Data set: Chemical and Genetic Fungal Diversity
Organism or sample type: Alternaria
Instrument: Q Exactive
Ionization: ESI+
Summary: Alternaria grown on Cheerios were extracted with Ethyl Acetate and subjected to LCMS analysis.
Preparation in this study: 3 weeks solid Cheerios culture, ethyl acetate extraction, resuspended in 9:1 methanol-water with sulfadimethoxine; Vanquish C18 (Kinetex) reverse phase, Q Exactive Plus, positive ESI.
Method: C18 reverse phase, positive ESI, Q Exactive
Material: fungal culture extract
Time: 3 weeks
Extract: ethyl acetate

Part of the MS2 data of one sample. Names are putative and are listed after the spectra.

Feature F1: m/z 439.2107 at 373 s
high, above 50% of base peak: 439.2105 [C26H31O6+ precursor]
mid, 10-50%: 163.1115 [C11H15O+],107.0490 [C7H7O+],69.0699 [C5H9+]
low, below 10%: 367.2260 [C24H31O3+ loss of C2O3],303.0854 [C16H15O6+],231.1012 [C14H15O3+],203.1063 [C13H15O2+],174.0673 [C11H10O2+•],173.0596 [C11H9O2+],145.0647 [C10H9O+],121.1010,121.0646 [C8H9O+],93.0698 [C7H9+]
Feature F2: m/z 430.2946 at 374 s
high, above 50% of base peak: 412.2839 [C26H38NO3+ loss of H2O],214.1071 [C10H16NO4+]
mid, 10-50%: 430.2964 [C26H40NO4+ precursor],413.2876,394.2740 [C26H36NO2+ loss of 2 H2O],358.2369 [C22H32NO3+ loss of C4H8O],340.2264 [C22H30NO2+ loss of C4H10O2],287.2001,236.0551,218.0445,182.1174 [C10H16NO2+],170.1174 [C9H16NO2+],161.1323 [C12H17+],149.0959
Feature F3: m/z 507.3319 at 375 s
high, above 50% of base peak: 347.2209 [C21H31O4+],287.2000 [C19H27O2+]
mid, 10-50%: 507.3293 [C29H47O7+ precursor],489.3195 [C29H45O6+ loss of H2O],329.2104 [C21H29O3+],269.1896 [C19H25O+],251.1791 [C19H23+],173.1322 [C13H17+],147.1166 [C11H15+],145.1010 [C11H13+],113.0594 [C6H9O2+],85.0647 [C5H9O+]
low, below 10%: 431.2782 [C26H39O5+ loss of C3H8O2],288.2035
Feature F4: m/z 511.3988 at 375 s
high, above 50% of base peak: 127.1115 [C8H15O+],125.0959 [C8H13O+]
mid, 10-50%: 457.3671 [C30H49O3+ loss of 3 H2O],439.3561 [C30H47O2+ loss of H8O4],211.1686 [C13H23O2+],201.1635 [C15H21+],183.1377 [C11H19O2+],165.1272 [C11H17O+],155.1064 [C9H15O2+],147.1166 [C11H15+],135.1166 [C10H15+],109.1011 [C8H13+],107.0854 [C8H11+],71.0491 [C4H7O+]
Feature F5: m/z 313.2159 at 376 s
high, above 50% of base peak: 227.1426 [C16H19O+ loss of C5H10O],175.1114 [C12H15O+]
mid, 10-50%: 313.2155 [C21H29O2+ precursor],295.2049 [C21H27O+ loss of H2O],283.2051 [C20H27O+ loss of CH2O],187.1114 [C13H15O+],185.0958 [C13H13O+]
low, below 10%: 284.2085,241.1581 [C17H21O+ loss of C4H8O],228.1460,223.1477 [C17H19+ loss of C4H10O2],213.1268 [C15H17O+],176.1147,173.0959 [C12H13O+]
Feature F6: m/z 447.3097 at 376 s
high, above 50% of base peak: 447.3103 [C27H43O5+ precursor],429.2989 [C27H41O4+ loss of H2O],287.2002 [C19H27O2+],135.1167 [C10H15+],125.0959 [C8H13O+],107.0854 [C8H11+]
mid, 10-50%: 411.2883 [C27H39O3+ loss of 2 H2O],181.1221 [C11H17O2+],147.1166 [C11H15+],139.0752 [C8H11O2+],121.1011,119.0854 [C9H11+],111.0803 [C7H11O+],95.0854 [C7H11+]
Feature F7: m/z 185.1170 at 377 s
high, above 50% of base peak: 185.1170 [C10H17O3+ precursor],167.1065 [C10H15O2+ loss of H2O],121.1010,81.0698 [C6H9+]
mid, 10-50%: 149.0959 [C10H13O+ loss of 2 H2O],125.0596 [C7H9O2+ loss of C3H8O],123.1167 [C9H15+ loss of CH2O3],93.0698 [C7H9+ loss of C3H8O3],79.0541 [C6H7+],67.0543 [C5H7+]
low, below 10%: 139.1116 [C9H15O+ loss of CH2O2],131.0854 [C10H11+ loss of 3 H2O],122.1044,95.0854 [C7H11+ loss of C3H6O3]
Feature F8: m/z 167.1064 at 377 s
high, above 50% of base peak: 167.1064 [C10H15O2+ precursor],125.0595 [C7H9O2+ loss of C3H6],121.1010,79.0541 [C6H7+ loss of C4H8O2]
mid, 10-50%: 149.0959 [C10H13O+ loss of H2O],123.0803 [C8H11O+ loss of C2H4O],111.0439 [C6H7O2+ loss of C4H8],97.0647 [C6H9O+ loss of C4H6O],93.0698 [C7H9+ loss of C3H6O2],84.9596,81.0698 [C6H9+ loss of C4H6O2],67.0542 [C5H7+]
low, below 10%: 131.0854 [C10H11+ loss of 2 H2O],107.0854 [C8H11+ loss of C2H4O2]
Feature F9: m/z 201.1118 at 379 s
high, above 50% of base peak: 201.1118 [C10H17O4+ precursor],183.1014 [C10H15O3+ loss of H2O],165.0907 [C10H13O2+ loss of 2 H2O]
mid, 10-50%: 154.0941,147.0802 [C10H11O+ loss of 3 H2O],137.0959 [C9H13O+ loss of CH2O2 + H2O],121.1010,121.0646 [C8H9O+ loss of C2H8O3],119.0854 [C9H11+ loss of CH6O4],109.1010 [C8H13+ loss of C2H4O4],93.0698 [C7H9+],79.0541 [C6H7+]
low, below 10%: 123.0438 [C7H7O2+ loss of C3H10O2],95.0854 [C7H11+]
Feature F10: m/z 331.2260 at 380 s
high, above 50% of base peak: 331.2260 [C21H31O3+ precursor]
mid, 10-50%: 313.2156 [C21H29O2+ loss of H2O],295.2050 [C21H27O+ loss of 2 H2O],277.1944 [C21H25+ loss of 3 H2O],239.1427,223.1476,211.1477 [C16H19+]
low, below 10%: 267.2102 [C20H27+ loss of CH2O2 + H2O],265.1945 [C20H25+ loss of CH6O3],257.1531 [C17H21O2+ loss of C4H10O],224.1549 [C17H20+•],213.1632 [C16H21+],197.1322 [C15H17+],133.1010 [C10H13+]
Feature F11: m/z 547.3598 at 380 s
high, above 50% of base peak: 547.3597 [C30H52NaO7+ precursor]
mid, 10-50%: 529.3491 [C30H50NaO6+ loss of H2O]
low, below 10%: 530.3526,429.2948,377.2286 [C20H34NaO5+]
Feature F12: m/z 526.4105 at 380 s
high, above 50% of base peak: 155.1064 [C9H15O2+],127.1115 [C8H15O+]
mid, 10-50%: 491.3721 [C30H51O5+ loss of H2O + NH3],473.3615 [C30H49O4+ loss of 2 H2O + NH3],455.3509 [C30H47O3+ loss of H9NO3],437.3400 [C30H45O2+ loss of H11NO4],249.1845 [C16H25O2+],199.1477 [C15H19+],147.1165 [C11H15+],145.1009 [C11H13+],143.1064 [C8H15O2+],125.0959 [C8H13O+],109.1010 [C8H13+],71.0491 [C4H7O+]
Feature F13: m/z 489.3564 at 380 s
high, above 50% of base peak: 125.0959 [C8H13O+]
mid, 10-50%: 453.3357 [C30H45O3+ loss of 2 H2O],181.1220 [C11H17O2+],163.1114 [C11H15O+],159.1165 [C12H15+],147.1165 [C11H15+],143.1064 [C8H15O2+],135.1166 [C10H15+],121.1010,119.0854 [C9H11+],109.1010 [C8H13+],107.0853 [C8H11+],95.0854 [C7H11+],69.0335 [C4H5O+]
Feature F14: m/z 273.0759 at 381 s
high, above 50% of base peak: 273.0753 [C15H13O5+ precursor]
low, below 10%: 258.0518 [C14H10O5+•],255.0641 [C15H11O4+ loss of H2O],254.2833,249.0750,245.0799 [C14H13O4+ loss of CO],231.0650 [C13H11O4+ loss of C2H2O],229.0494 [C13H9O4+ loss of C2H4O],202.0625 [C12H10O3+•],201.0541 [C12H9O3+ loss of C3H4O2],185.0591 [C12H9O2+ loss of C3H4O3],174.0678 [C11H10O2+•],62.0602,57.0700
Feature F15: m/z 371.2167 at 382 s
high, above 50% of base peak: 97.1011 [C7H13+]
mid, 10-50%: 371.2171 [C18H31N2O6+ precursor],335.1963 [C18H27N2O4+ loss of 2 H2O],282.1696 [C15H24NO4+ loss of C3H7NO2],165.1272 [C11H17O+],147.0650 [C6H11O4+],142.0860 [C7H12NO2+],141.0906 [C8H13O2+],141.0656 [C6H9N2O2+],129.0545 [C6H9O3+],123.0803 [C8H11O+],115.0865 [C5H11N2O+],69.0699 [C5H9+],55.0545 [C4H7+]
Feature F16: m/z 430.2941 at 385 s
high, above 50% of base peak: 412.2841 [C26H38NO3+ loss of H2O],214.1071 [C10H16NO4+]
mid, 10-50%: 430.2959 [C26H40NO4+ precursor],413.2875,394.2735 [C26H36NO2+ loss of 2 H2O],358.2371 [C22H32NO3+ (piece *C1C=CC2CC(C)CC(C)C2C1C(=O)c1c(O)c(C(C)CC)n(C)c1O)],340.2265 [C22H30NO2+ loss of C4H10O2],182.1174 [C10H16NO2+],170.1173 [C9H16NO2+ (piece *c1c(O)c(C(C)CC)n(C)c1O)],161.1323 [C12H17+]
low, below 10%: 316.2267 [C20H30NO2+],271.2054,196.0965 [C10H14NO3+ (piece *C(=O)c1c(O)c(C(C)CC)n(C)c1O)],119.0853 [C9H11+]
Feature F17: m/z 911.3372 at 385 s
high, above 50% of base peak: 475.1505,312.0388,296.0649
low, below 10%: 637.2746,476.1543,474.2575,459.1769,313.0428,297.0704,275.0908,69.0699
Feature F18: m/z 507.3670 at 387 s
high, above 50% of base peak: 143.1065 [C8H15O2+],125.0959 [C8H13O+]
mid, 10-50%: 471.3472 [C30H47O4+ loss of 2 H2O],347.2212 [C21H31O4+],287.2002 [C19H27O2+],181.1219 [C11H17O2+],163.1114 [C11H15O+],147.1166 [C11H15+],135.1167 [C10H15+],127.1116 [C8H15O+],121.1009,109.1010 [C8H13+],107.0854 [C8H11+],95.0854 [C7H11+]
Feature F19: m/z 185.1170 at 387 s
high, above 50% of base peak: 185.1169 [C10H17O3+ precursor],167.1063 [C10H15O2+ loss of H2O],121.1010,81.0697 [C6H9+]
mid, 10-50%: 149.0958 [C10H13O+ loss of 2 H2O],125.0595 [C7H9O2+ loss of C3H8O],123.1166 [C9H15+ loss of CH2O3],93.0697 [C7H9+ loss of C3H8O3],79.0541 [C6H7+],67.0542 [C5H7+]
low, below 10%: 168.1098,139.1115 [C9H15O+ loss of CH2O2],122.1042,95.0854 [C7H11+ loss of C3H6O3]
Feature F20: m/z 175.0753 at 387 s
high, above 50% of base peak: 175.0751 [C11H11O2+ precursor]
mid, 10-50%: 160.0516 [C10H8O2+•],147.0802 [C10H11O+ loss of CO]
low, below 10%: 161.0549,148.0836,144.0563,135.0439,134.0709,133.1011,133.0646 [C9H9O+ loss of C2H2O],119.0852 [C9H11+ loss of C2O2],118.0861,105.0698,91.0541 [C7H7+ loss of C4H4O2]

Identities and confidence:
F1 (439.2107): The ion is C26H31O6+. (p = 0.97)
F2 (430.2946): C26H39NO4, [M+H]+: CCC(C)c1c(O)c(C(=O)C2C3C(C)CC(C)CC3C=CC2C2(C)OC2C)c(O)n1C or an isomer (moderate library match).
F3 (507.3319): C29H47O7+; most likely C29H46O7 as [M+H]+. No structure assigned. (p = 0.99)
F4 (511.3988): C30H55O6+; most likely C30H54O6 as [M+H]+. No structure assigned. Class: Prenol lipids. (p = 0.93)
F5 (313.2159): The ion is C21H29O2+.
F6 (447.3097): The ion is C27H43O5+. (p = 1.00)
F7 (185.1170): The ion is C10H17O3+.
F8 (167.1064): The ion is C10H15O2+.
F9 (201.1118): C10H17O4+; most likely C10H16O4 as [M+H]+. No structure assigned. (p = 0.95)
F10 (331.2260): The ion is C21H31O3+.
F11 (547.3598): C30H52NaO7+; most likely C30H52O7 as [M+Na]+. No structure assigned. Class: Prenol lipids.
F12 (526.4105): C30H56NO6+; most likely C30H52O6 as [M+NH4]+. No structure assigned.
F13 (489.3564): The ion is C30H49O5+. Class: Prenol lipids. (p = 1.00)
F14 (273.0759): C15H13O5+; most likely C15H12O5 as [M+H]+. No structure assigned. Class: Naphthopyrans.
Ranked candidates for C15H12O5 [M+H]+: alternariol monomethyl ether, COc1cc(O)c2c(=O)oc3cc(O)cc(C)c3c2c1: 30%; Toralactone, COc1cc(O)c2c(O)c3c(=O)oc(C)cc3cc2c1: 5%; Rubrofusarin, COc1cc(O)c2c(O)c3c(=O)cc(C)oc3cc2c1: 4%; Xylariaquinone a, COc1cc2c3c(oc2c(C)c1O)C(=O)C(C)=CC3=O: 3%; other: 58%
F15 (371.2167): C18H31N2O6+ fits the precursor and fragments; [M+H]+ of C18H30N2O6. Structure not assigned.
F16 (430.2941): Level 2: C26H39NO4 | [M+H]+ | CCC(C)c1c(O)c(C(=O)C2C3C(C)CC(C)CC3C=CC2C2(C)OC2C)c(O)n1C
F17 (911.3372): Unassigned.
F18 (507.3670): The ion is C30H51O6+.
F19 (185.1170): C10H17O3+; most likely C10H16O3 as [M+H]+. No structure assigned. (p = 0.94)
F20 (175.0753): The ion is C11H11O2+.
Ranked candidates for C11H10O2 [M+H]+: 4-Methoxy-1-naphthol, COc1ccc(O)c2ccccc12: 37%; 8-Methoxynaphthalene-1-ol, COc1cccc2cccc(O)c12: 6%; 5-methoxynaphthalen-1-ol, COc1cccc2c(O)cccc12: 6%; other: 51%
